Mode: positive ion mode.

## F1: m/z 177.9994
55.9349 11
58.9954 10 C2H3S+
72.9374 4
74.0061 10 C2H4NS+
75.0265 5 C3H7S+
86.9900 14 C3H3OS+ loss of C2H5NOS
88.0216 4
88.9685 5 C2HO2S+ loss of C3H7NS
90.9477 12
104.0529 3
105.0006 11 C3H5O2S+ loss of C2H3NS
128.9510 33
130.0502 4
131.9939 100 C4H6NS2+ loss of CH2O2
132.9698 4
132.9975 3
133.9898 5
135.9458 9
146.9616 9
153.9560 4
155.9749 3
177.9993 56 precursor
-> Ion C5H8NO2S2+, likely [M+H]+ of C5H7NO2S2; structure open. Class: Carboxylic acids and derivatives. (p = 0.92). tR 55 s.
Chance of each structure for C5H7NO2S2 [M+H]+: CSC1=NC(C(=O)O)CS1 (in silico) (0.16) | CN1C(=S)SCC1C(=O)O (in silico) (0.03) | none of these (0.81)

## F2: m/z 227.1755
55.0548 4
55.9349 5
83.0858 3
90.9768 14
100.1121 100 C6H14N+
101.1156 7
105.9349 4
113.9640 4
125.0712 10 C6H9N2O+
128.9510 8
135.9458 3
139.0868 3
163.9403 23
181.9512 6
186.9567 8
203.9388 3
208.9442 7
209.1288 15
209.1651 25 C12H21N2O+ loss of H2O
210.1689 7
227.1755 35 precursor
-> Composition C12H23N2O2+; not identified further. (p = 0.95). tR 75 s.

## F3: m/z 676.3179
81.0701 7 C6H9+
85.0285 4
91.0390 5 C3H7O3+
91.8894 8
97.0284 5 C5H5O2+
127.0390 4
141.0186 6 C6H5O4+
145.0496 7 C6H9O4+
159.1167 5 C12H15+
163.0601 3
199.1488 13 C15H19+
227.1434 18 C16H19O+
239.1795 15 C18H23+
245.1533 6 C16H21O2+
257.1900 78 C18H25O+
258.1931 17
285.1848 47 C19H25O2+
286.1882 7
303.1955 100 C19H27O3+
304.1986 20
321.2061 27 C19H29O4+
322.2090 5
-> Ion C31H50NO15+, likely [M+NH4]+ of C31H46O15; structure open. (p = 0.98). tR 194 s.

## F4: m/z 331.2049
81.0700 7 C6H9+
91.8887 5
95.0855 6 C7H11+
97.0106 11 C5H5S+
109.1013 6 C8H13+
144.0658 6 C6H10NO3+
191.0818 5
210.1856 100 C13H24NO+
211.1889 13
225.1308 6 C13H21OS+
241.0961 6
251.1462 13 C15H23OS+ loss of CH8N2O2
255.1132 5
268.1730 27 C15H26NOS+ loss of CH5NO2
273.1094 8
283.1078 9
285.1992 7 C15H29N2OS+ loss of CH2O2
286.1835 12 C15H28NO2S+ loss of CH3NO
288.2681 6
314.1784 14 C16H28NO3S+ loss of NH3
315.1343 5
331.2051 43 precursor
-> Composition C16H31N2O3S+; not identified further. Class: Carboxylic acids and derivatives. (p = 0.96). tR 200 s.

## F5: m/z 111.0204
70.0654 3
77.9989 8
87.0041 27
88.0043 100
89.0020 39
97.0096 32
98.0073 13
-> Unknown. tR 218 s.

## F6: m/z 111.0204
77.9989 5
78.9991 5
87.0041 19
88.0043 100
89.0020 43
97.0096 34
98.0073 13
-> Not annotated. tR 253 s.

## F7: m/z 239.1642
67.0546 32 C5H7+
69.0702 42 C5H9+
81.0701 58 C6H9+
83.0857 35 C6H11+
90.9767 68
93.0700 52 C7H9+
95.0856 100 C7H11+
97.1012 31 C7H13+
107.0856 26 C8H11+
109.1014 54 C8H13+
119.0858 79 C9H11+
121.1014 28 C9H13+
123.0806 52 C8H11O+
133.1016 42 C10H13+
135.1171 24 C10H15+
137.0967 34 C9H13O+
147.1173 26 C11H15+ loss of C3H8O3
175.1484 94 C13H19+ loss of CH2O2 + H2O
185.1329 31
193.1595 23 C13H21O+ loss of CH2O2
203.1436 22
221.1539 27
-> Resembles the [M+H-H2O]+ spectrum of FA 13:1;O2 (m/z 227.1642); the precursor differs by +C. That gives C14H23O3+. The formula is firmer than the structure. tR 256 s.

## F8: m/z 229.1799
55.0547 16 C4H7+
67.0546 25 C5H7+
69.0702 22 C5H9+
81.0700 47 C6H9+
83.0857 55 C6H11+
93.0699 13 C7H9+
95.0856 100 C7H11+
97.1013 22 C7H13+
109.1013 73 C8H13+
110.1047 9
111.0804 12 C7H11O+
119.0858 10 C9H11+
123.1170 15 C9H15+
125.0964 9 C8H13O+
133.1015 12 C10H13+ loss of C3H12O3
135.1171 16 C10H15+ loss of C3H10O3
147.1171 8 C11H15+ loss of C2H10O3
165.1639 27 C12H21+ loss of CH2O2 + H2O
175.1483 25 C13H19+ loss of 3 H2O
184.8892 12
211.1699 11 C13H23O2+ loss of H2O
229.1798 60 precursor
-> Composition C13H25O3+; not identified further. (p = 1.00). tR 268 s.

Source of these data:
Organism: Homo sapiens
Instrument: Q Exactive
Study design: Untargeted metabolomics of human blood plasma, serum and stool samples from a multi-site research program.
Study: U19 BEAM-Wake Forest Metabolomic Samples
Keywords: Serum, Plasma, Fecal
